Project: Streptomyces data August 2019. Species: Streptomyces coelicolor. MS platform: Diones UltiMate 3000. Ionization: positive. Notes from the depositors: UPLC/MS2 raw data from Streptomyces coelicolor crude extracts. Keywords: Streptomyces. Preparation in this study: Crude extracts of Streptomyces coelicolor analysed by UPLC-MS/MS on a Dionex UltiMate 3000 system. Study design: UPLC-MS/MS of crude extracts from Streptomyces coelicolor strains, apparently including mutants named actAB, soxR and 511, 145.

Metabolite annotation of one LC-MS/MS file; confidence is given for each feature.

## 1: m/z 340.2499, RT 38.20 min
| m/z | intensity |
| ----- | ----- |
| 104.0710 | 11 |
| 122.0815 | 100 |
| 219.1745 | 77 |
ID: C19H34NO4+; most likely C19H33NO4 as [M+H]+. No structure assigned. Estimated probability 0.99.
Chance of each structure for C19H33NO4 [M+H]+: 0.15 CC(C)(C)c1cc(CNC(CO)(CO)CO)cc(C(C)(C)C)c1O (in silico); 0.05 CC(C)(C)c1cc(C[N+]([O-])(CCO)CCO)cc(C(C)(C)C)c1O (in silico); 0.80 none of these
Assigned peaks: 122.0815 C4H12NO3+; 104.0710 C4H10NO2+

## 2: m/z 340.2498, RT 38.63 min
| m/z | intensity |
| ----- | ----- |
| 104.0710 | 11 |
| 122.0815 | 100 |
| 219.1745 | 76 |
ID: C19H34NO4+; most likely C19H33NO4 as [M+H]+. No structure assigned. Estimated probability 0.99.
Chance of each structure for C19H33NO4 [M+H]+: 0.15 CC(C)(C)c1cc(CNC(CO)(CO)CO)cc(C(C)(C)C)c1O (in silico); 0.05 CC(C)(C)c1cc(C[N+]([O-])(CCO)CCO)cc(C(C)(C)C)c1O (in silico); 0.80 none of these
Assigned peaks: 122.0815 C4H12NO3+; 104.0710 C4H10NO2+

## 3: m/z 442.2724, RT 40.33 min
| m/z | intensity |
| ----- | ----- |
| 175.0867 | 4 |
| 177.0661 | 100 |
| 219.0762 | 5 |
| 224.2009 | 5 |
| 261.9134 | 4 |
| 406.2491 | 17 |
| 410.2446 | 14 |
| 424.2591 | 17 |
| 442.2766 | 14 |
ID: Composition C25H36N3O4+; not identified further. This ion alone may not settle the call. Estimated probability 0.90.
Assigned peaks: 442.2766 C25H36N3O4+ (precursor); 177.0661 C9H9N2O2+; 175.0867 C10H11N2O+

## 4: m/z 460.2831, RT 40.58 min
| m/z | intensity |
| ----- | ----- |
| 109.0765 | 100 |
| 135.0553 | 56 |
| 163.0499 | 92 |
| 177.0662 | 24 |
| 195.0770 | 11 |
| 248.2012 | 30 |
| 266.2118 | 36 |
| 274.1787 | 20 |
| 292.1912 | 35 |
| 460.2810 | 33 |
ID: Composition C25H38N3O5+; not identified further. Estimated probability 0.96.
Assigned peaks: 460.2810 C25H38N3O5+ (precursor); 195.0770 C9H11N2O3+; 177.0662 C9H9N2O2+; 135.0553 C7H7N2O+; 109.0765 C6H9N2+

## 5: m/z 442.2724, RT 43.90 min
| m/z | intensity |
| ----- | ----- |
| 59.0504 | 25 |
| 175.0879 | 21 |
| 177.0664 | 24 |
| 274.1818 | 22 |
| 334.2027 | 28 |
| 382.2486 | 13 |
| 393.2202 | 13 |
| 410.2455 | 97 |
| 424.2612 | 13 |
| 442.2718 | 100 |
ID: Ion formula probably C25H36N3O4+. Estimated probability 0.51.
Assigned peaks: 442.2718 C25H36N3O4+ (precursor); 424.2612 C25H34N3O3+ (H2O lost); 410.2455 C24H32N3O3+ (CH4O lost); 393.2202 C24H29N2O3+ (CH7NO lost); 334.2027 C19H28NO4+ (C6H8N2 lost); 274.1818 C17H24NO2+ (C8H12N2O2 lost); 177.0664 C9H9N2O2+; 175.0879 C10H11N2O+; 59.0504 C3H7O+

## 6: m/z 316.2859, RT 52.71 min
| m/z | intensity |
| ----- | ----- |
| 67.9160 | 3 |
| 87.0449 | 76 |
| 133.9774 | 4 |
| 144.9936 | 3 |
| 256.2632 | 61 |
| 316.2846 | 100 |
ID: Composition C18H38NO3+; not identified further. Estimated probability 0.97.
Assigned peaks: 316.2846 C18H38NO3+ (precursor); 87.0449 C4H7O2+

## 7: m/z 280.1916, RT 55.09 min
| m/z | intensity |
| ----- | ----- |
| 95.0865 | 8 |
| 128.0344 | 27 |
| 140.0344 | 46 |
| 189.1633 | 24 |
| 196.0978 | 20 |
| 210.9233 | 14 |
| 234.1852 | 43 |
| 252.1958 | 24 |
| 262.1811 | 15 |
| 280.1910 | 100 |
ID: Composition C16H26NO3+; not identified further. Estimated probability 0.99.
Assigned peaks: 280.1910 C16H26NO3+ (precursor); 262.1811 C16H24NO2+ (H2O lost); 196.0978 C10H14NO3+ (C6H12 lost); 140.0344 C6H6NO3+ (C10H20 lost); 128.0344 C5H6NO3+ (C11H20 lost); 95.0865 C7H11+ (C9H15NO3 lost)

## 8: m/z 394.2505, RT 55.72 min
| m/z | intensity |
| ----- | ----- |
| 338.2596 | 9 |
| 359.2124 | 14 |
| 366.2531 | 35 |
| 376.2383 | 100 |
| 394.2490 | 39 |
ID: Unassigned.

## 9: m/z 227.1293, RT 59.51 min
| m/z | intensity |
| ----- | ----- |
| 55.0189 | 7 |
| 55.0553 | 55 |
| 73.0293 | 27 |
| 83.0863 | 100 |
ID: C12H19O4+; most likely C12H18O4 as [M+H]+. No structure assigned. Estimated probability 0.99.
Chance of each structure for C12H18O4 [M+H]+: 0.49 1,6-Bis(acryloyloxy)hexane, C=CC(=O)OCCCCCCOC(=O)C=C; 0.07 (3-methyl-5-prop-2-enoyloxypentyl) prop-2-enoate, C=CC(=O)OCCC(C)CCOC(=O)C=C; 0.04 2-prop-2-enoyloxyhexyl prop-2-enoate, C=CC(=O)OCC(CCCC)OC(=O)C=C; 0.04 5-prop-2-enoyloxyhexyl prop-2-enoate, C=CC(=O)OCCCCC(C)OC(=O)C=C; 0.36 none of these
Assigned peaks: 83.0863 C6H11+ (C6H8O4 lost); 73.0293 C3H5O2+ (C9H14O2 lost); 55.0553 C4H7+ (C8H12O4 lost); 55.0189 C3H3O+ (C9H16O3 lost)

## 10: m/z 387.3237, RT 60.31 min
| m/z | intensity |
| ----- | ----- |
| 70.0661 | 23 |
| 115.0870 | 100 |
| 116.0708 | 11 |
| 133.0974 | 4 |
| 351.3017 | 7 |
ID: C21H42N2O4, [M+H]+: 3-hydroxyhexadecanoyl ornithine or an isomer (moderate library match). CCCCCCCCCCCCCC(O)CC(=O)NC(CCCN)C(=O)O Could also be (3-hydroxypentadecanoyl)lysine.
Assigned peaks: 351.3017 C21H39N2O2+ (2 H2O lost); 133.0974 C5H13N2O2+; 116.0708 C5H10NO2+; 115.0870 C5H11N2O+; 70.0661 C4H8N+

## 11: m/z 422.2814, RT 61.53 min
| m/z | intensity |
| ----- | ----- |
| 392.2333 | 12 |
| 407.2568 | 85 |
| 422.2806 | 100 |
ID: No annotation.

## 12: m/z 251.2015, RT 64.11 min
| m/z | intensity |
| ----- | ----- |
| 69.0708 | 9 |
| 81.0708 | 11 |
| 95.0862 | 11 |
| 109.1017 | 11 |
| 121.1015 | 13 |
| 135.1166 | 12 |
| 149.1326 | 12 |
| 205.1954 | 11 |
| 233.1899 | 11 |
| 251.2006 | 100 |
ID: C16H27O2+; most likely C16H26O2 as [M+H]+. No structure assigned. Estimated probability 0.91.
Chance of each structure for C16H26O2 [M+H]+: 0.11 Sclareolide, CC1(C)CCCC2(C)C1CCC1(C)OC(=O)CC12; 0.89 none of these
Assigned peaks: 251.2006 C16H27O2+ (precursor); 205.1954 C15H25+ (CH2O2 lost); 149.1326 C11H17+ (C5H10O2 lost); 121.1015 C9H13+ (C7H14O2 lost); 109.1017 C8H13+ (C8H14O2 lost); 95.0862 C7H11+ (C9H16O2 lost); 81.0708 C6H9+ (C10H18O2 lost); 69.0708 C5H9+ (C11H18O2 lost)
